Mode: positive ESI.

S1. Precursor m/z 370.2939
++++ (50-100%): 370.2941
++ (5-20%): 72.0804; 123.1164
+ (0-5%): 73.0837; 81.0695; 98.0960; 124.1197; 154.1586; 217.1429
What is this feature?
Formula C21H39NO4, ion [M+H]+. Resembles Methyl 1,2,2,6,6-pentamethyl-4-piperidinyl sebacate (COC(=O)CCCCCCCCC(=O)OC1CC(C)(C)N(C)C(C)(C)C1) but not peak for peak; possibly an isomer. Retention time: 6.5 min.
Annotated peaks: m/z 72.0804 C4H10N+ | m/z 81.0695 C6H9+ | m/z 98.0960 C6H12N+ | m/z 123.1164 C9H15+ | m/z 154.1586 C10H20N+ | m/z 370.2941 precursor

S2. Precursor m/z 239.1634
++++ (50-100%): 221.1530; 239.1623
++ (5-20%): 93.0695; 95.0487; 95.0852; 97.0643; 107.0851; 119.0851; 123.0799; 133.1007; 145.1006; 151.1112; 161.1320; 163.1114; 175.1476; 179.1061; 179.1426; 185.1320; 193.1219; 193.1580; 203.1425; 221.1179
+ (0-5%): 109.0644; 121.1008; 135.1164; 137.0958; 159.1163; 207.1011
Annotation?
C14H23O3+; most likely C14H22O3 as [M+H]+. No structure assigned. Estimated probability 0.90. Retention time: 6.5 min.
Annotated peaks: m/z 93.0695 C7H9+ | m/z 95.0487 C6H7O+ | m/z 95.0852 C7H11+ | m/z 97.0643 C6H9O+ | m/z 107.0851 C8H11+ | m/z 109.0644 C7H9O+ | m/z 119.0851 C9H11+ | m/z 121.1008 C9H13+ | m/z 123.0799 C8H11O+ | m/z 133.1007 C10H13+ | m/z 135.1164 C10H15+ | m/z 137.0958 C9H13O+ | m/z 145.1006 C11H13+ (loss of C3H10O3) | m/z 151.1112 C10H15O+ (loss of C4H8O2) | m/z 159.1163 C12H15+ (loss of C2H8O3) | m/z 161.1320 C12H17+ (loss of C2H6O3) | m/z 163.1114 C11H15O+ (loss of C3H8O2) | m/z 175.1476 C13H19+ (loss of CH2O2 + H2O) | m/z 179.1061 C11H15O2+ (loss of C3H8O) | m/z 179.1426 C12H19O+ (loss of C2H4O2) | m/z 185.1320 C14H17+ (loss of 3 H2O) | m/z 193.1219 C12H17O2+ (loss of C2H6O) | m/z 193.1580 C13H21O+ (loss of CH2O2) | m/z 203.1425 C14H19O+ (loss of 2 H2O) | m/z 221.1530 C14H21O2+ (loss of H2O) | m/z 239.1623 precursor

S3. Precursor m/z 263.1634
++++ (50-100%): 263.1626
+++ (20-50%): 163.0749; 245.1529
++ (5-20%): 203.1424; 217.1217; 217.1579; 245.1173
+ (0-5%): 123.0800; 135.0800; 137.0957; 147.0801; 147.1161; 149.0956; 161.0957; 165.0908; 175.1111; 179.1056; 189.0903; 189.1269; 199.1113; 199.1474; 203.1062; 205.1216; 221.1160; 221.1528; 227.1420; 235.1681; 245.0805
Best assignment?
The ion is C16H23O3+. Estimated probability 1.00. Retention time: 6.5 min.
Annotated peaks: m/z 123.0800 C8H11O+ | m/z 135.0800 C9H11O+ | m/z 137.0957 C9H13O+ | m/z 147.0801 C10H11O+ | m/z 147.1161 C11H15+ | m/z 149.0956 C10H13O+ | m/z 161.0957 C11H13O+ | m/z 163.0749 C10H11O2+ | m/z 165.0908 C10H13O2+ (loss of C6H10O) | m/z 175.1111 C12H15O+ (loss of C4H8O2) | m/z 179.1056 C11H15O2+ (loss of C5H8O) | m/z 189.0903 C12H13O2+ (loss of C4H10O) | m/z 189.1269 C13H17O+ (loss of C3H6O2) | m/z 199.1113 C14H15O+ (loss of C2H8O2) | m/z 199.1474 C15H19+ (loss of CH2O2 + H2O) | m/z 203.1062 C13H15O2+ (loss of C3H8O) | m/z 203.1424 C14H19O+ (loss of C2H4O2) | m/z 205.1216 C13H17O2+ (loss of C3H6O) | m/z 217.1217 C14H17O2+ (loss of C2H6O) | m/z 217.1579 C15H21O+ (loss of CH2O2) | m/z 221.1160 C13H17O3+ (loss of C3H6) | m/z 221.1528 C14H21O2+ (loss of C2H2O) | m/z 227.1420 C16H19O+ (loss of 2 H2O) | m/z 235.1681 C15H23O2+ (loss of CO) | m/z 245.1529 C16H21O2+ (loss of H2O) | m/z 263.1626 precursor

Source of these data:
Source given for the study: environmental samples
Instrument: LTQ Orbitrap Elite
Run details: method: LC-MS/MS positive mode, LTQ Orbitrap Elite; setting: coastal air; material: aerosol; latitude and longitude as deposited: 32.87 N, 117.25 W
Data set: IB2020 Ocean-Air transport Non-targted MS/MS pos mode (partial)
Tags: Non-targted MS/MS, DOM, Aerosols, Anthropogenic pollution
